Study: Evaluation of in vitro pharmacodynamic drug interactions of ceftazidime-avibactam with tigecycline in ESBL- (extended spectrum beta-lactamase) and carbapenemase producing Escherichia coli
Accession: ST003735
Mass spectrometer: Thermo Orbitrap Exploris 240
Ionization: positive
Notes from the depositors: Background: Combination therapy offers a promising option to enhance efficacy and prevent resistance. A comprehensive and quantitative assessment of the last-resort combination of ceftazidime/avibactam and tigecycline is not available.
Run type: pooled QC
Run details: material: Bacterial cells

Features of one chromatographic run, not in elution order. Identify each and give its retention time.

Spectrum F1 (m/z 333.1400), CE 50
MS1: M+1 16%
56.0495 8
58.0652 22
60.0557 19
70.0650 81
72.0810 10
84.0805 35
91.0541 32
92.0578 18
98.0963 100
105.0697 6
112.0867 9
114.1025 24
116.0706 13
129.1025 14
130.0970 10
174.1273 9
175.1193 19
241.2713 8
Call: Best formula C12H20N4O7 as [M+H]+; not identified further. RT = 14.19 min.
Peak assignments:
175.1193: C6H15N4O2+ (C6H6O5 lost)
130.0970: C5H12N3O+
129.1025: C6H13N2O+
116.0706: C5H10NO2+
114.1025: C5H12N3+
112.0867: C5H10N3+
105.0697: C8H9+
98.0963: C6H12N+
91.0541: C7H7+
84.0805: C5H10N+
72.0810: C4H10N+
70.0650: C4H8N+
58.0652: C3H8N+
56.0495: C3H6N+

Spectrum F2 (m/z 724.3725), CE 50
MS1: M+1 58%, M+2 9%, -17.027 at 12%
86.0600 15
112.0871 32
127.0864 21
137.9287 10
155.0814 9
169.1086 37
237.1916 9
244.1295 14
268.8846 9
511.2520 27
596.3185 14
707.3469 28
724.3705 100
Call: C32H55N5NaO12+ fits the precursor and fragments; [M+Na]+ of C32H55N5O12. Structure not assigned. RT = 14.07 min.
Peak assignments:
724.3705: C32H55N5NaO12+ precursor
707.3469: C32H52N4NaO12+ (NH3 lost)
244.1295: C10H18N3O4+
237.1916: C9H25N4O3+
169.1086: C7H13N4O+
155.0814: C7H11N2O2+
127.0864: C6H11N2O+
112.0871: C5H10N3+
86.0600: C4H8NO+

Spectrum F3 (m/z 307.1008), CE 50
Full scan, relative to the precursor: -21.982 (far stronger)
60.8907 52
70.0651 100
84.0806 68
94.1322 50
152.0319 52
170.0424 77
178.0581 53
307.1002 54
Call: C11H16N4NaO5+; most likely C11H16N4O5 as [M+Na]+. No structure assigned. Likely class: Carboxylic acids and derivatives. Another ion of the same compound would help confirm this. RT = 13.53 min.
Peak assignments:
307.1002: C11H16N4NaO5+ precursor
178.0581: C6H9N3NaO2+ (C5H7NO3 lost)
170.0424: C5H9NNaO4+ (C6H7N3O lost)
152.0319: C5H7NNaO3+ (C6H9N3O2 lost)
84.0806: C5H10N+
70.0651: C4H8N+

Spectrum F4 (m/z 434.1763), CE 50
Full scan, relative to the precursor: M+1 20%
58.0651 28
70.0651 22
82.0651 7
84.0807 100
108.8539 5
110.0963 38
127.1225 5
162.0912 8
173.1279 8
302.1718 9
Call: C17H28N3O10+ fits the precursor and fragments; [M+H]+ of C17H27N3O10. Structure not assigned. RT = 15.08 min.
Peak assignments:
173.1279: C8H17N2O2+
162.0912: C10H12NO+
127.1225: C7H15N2+
110.0963: C7H12N+
84.0807: C5H10N+
82.0651: C5H8N+
70.0651: C4H8N+
58.0651: C3H8N+

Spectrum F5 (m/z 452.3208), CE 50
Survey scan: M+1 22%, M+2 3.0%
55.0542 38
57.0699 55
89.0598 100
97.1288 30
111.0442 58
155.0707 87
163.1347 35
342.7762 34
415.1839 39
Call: The ion is C22H46NO8+. RT = 18.61 min.
Peak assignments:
163.1347: C11H17N+•
155.0707: C8H11O3+
111.0442: C6H7O2+
89.0598: C4H9O2+
57.0699: C4H9+
55.0542: C4H7+

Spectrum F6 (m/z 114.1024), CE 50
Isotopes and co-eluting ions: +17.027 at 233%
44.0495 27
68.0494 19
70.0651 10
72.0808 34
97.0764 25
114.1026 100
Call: C5H12N3+; most likely C5H11N3 as [M+H]+. No structure assigned. RT = 13.05 min.
Structure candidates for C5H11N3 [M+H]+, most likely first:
2-(4,5-dihydro-1H-imidazol-4-yl)ethan-1-amine, NCCC1CN=CN1, p=0.10
other, p=0.90
Peak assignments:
114.1026: C5H12N3+ precursor
97.0764: C5H9N2+ (NH3 lost)
72.0808: C4H10N+ (CH2N2 lost)
70.0651: C4H8N+ (CH4N2 lost)
68.0494: C4H6N+ (CH6N2 lost)
44.0495: C2H6N+ (C3H6N2 lost)

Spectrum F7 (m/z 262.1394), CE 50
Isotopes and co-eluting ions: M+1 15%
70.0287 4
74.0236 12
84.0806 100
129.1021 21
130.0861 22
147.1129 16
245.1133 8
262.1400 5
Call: Level 3: related to the [M+H]+ ion of Lysyl-serine, NCCCCC(N)C(=O)NC(CO)C(=O)O, with +CO (+27.9949 Da). (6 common, 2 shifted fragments) Formula C10H19N3O5, [M+H]+. The scaffold is a hypothesis. RT = 13.34 min.
Peak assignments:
262.1400: C10H20N3O5+ precursor
245.1133: C10H17N2O5+ (NH3 lost)
147.1129: C6H15N2O2+ (C4H5NO3 lost)
130.0861: C6H12NO2+ (C4H8N2O3 lost)
129.1021: C6H13N2O+ (C4H7NO4 lost)
84.0806: C5H10N+ (C5H10N2O5 lost)

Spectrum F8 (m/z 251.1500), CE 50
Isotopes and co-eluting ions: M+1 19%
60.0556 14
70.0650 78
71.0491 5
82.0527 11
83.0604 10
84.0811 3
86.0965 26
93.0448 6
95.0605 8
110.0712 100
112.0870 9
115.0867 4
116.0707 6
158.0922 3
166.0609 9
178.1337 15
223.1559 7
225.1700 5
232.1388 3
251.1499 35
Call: Level 3: related to the [M+H]+ ion of Cyclo(his-pro), O=C1NC(Cc2cnc[nH]2)C(=O)N2CCCC12, with +CH4 (+16.0313 Da). 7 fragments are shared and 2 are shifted. Ion C12H19N4O2+, neutral C12H18N4O2. Treat the relationship as a lead only. RT = 14.57 min.
Peak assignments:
251.1499: C12H19N4O2+ precursor
223.1559: C11H19N4O+ (CO lost)
178.1337: C10H16N3+ (C2H3NO2 lost)
166.0609: C7H8N3O2+ (C5H11N lost)
110.0712: C5H8N3+ (C7H11NO2 lost)
95.0605: C5H7N2+ (C7H12N2O2 lost)
93.0448: C5H5N2+ (C7H14N2O2 lost)
86.0965: C5H12N+ (C7H7N3O2 lost)
83.0604: C4H7N2+ (C8H12N2O2 lost)
70.0650: C4H8N+ (C8H11N3O2 lost)

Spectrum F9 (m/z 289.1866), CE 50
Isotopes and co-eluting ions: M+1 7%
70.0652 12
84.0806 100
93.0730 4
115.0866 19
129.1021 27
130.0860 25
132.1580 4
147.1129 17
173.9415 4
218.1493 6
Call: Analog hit: alanylprolyllysine | CC(N)C(=O)N1CCCC1C(=O)NC(CCCCN)C(=O)O | [M+H]+ | delta -26.0157 | -C2H2. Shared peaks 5, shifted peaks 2. So [M+H]+ of C12H24N4O4. The formula is firmer than the structure. RT = 13.58 min.
Peak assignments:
218.1493: C9H20N3O3+ (C3H5NO lost)
147.1129: C6H15N2O2+ (C6H10N2O2 lost)
130.0860: C6H12NO2+ (C6H13N3O2 lost)
129.1021: C6H13N2O+ (C6H12N2O3 lost)
115.0866: C5H11N2O+ (C7H14N2O3 lost)
84.0806: C5H10N+
70.0652: C4H8N+

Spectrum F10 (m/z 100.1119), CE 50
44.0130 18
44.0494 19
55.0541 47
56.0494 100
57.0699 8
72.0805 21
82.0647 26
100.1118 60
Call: C6H14N+; most likely C6H13N as [M+H]+. No structure assigned. RT = 18.11 min.
Structure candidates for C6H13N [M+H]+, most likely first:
Cyclohexylamine, NC1CCCCC1, p=0.14
other, p=0.86
Peak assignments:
100.1118: C6H14N+ precursor
72.0805: C4H10N+ (C2H4 lost)
57.0699: C4H9+ (C2H5N lost)
56.0494: C3H6N+ (C3H8 lost)
55.0541: C4H7+ (C2H7N lost)
44.0494: C2H6N+ (C4H8 lost)

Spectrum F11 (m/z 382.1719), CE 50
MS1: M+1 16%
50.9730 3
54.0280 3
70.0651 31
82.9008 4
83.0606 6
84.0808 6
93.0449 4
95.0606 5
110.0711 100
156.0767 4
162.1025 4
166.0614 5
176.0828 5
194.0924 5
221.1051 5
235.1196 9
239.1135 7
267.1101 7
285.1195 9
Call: The ion is C16H24N5O6+. Likely class: Polypeptides. RT = 12.55 min.
Peak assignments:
285.1195: C11H17N4O5+ (C5H7NO lost)
239.1135: C10H15N4O3+ (C6H9NO3 lost)
235.1196: C11H15N4O2+ (C5H9NO4 lost)
194.0924: C9H12N3O2+ (C7H12N2O4 lost)
166.0614: C7H8N3O2+
156.0767: C6H10N3O2+
110.0711: C5H8N3+
95.0606: C5H7N2+
93.0449: C5H5N2+
84.0808: C5H10N+
83.0606: C4H7N2+
70.0651: C4H8N+

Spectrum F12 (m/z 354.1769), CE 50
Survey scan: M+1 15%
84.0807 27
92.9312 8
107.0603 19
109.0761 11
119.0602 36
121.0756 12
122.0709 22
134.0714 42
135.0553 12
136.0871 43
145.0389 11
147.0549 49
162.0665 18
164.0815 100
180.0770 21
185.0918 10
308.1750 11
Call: C15H24N5O5+; most likely C15H23N5O5 as [M+H]+. No structure assigned. RT = 13.64 min.
Peak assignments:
185.0918: C8H13N2O3+ (C7H11N3O2 lost)
180.0770: C8H10N3O2+ (C7H14N2O3 lost)
164.0815: C8H10N3O+ (C7H14N2O4 lost)
162.0665: C8H8N3O+ (C7H16N2O4 lost)
147.0549: C8H7N2O+
145.0389: C8H5N2O+
136.0871: C7H10N3+
135.0553: C7H7N2O+
134.0714: C7H8N3+
122.0709: C6H8N3+
121.0756: C7H9N2+
119.0602: C7H7N2+
109.0761: C6H9N2+
107.0603: C6H7N2+
84.0807: C5H10N+
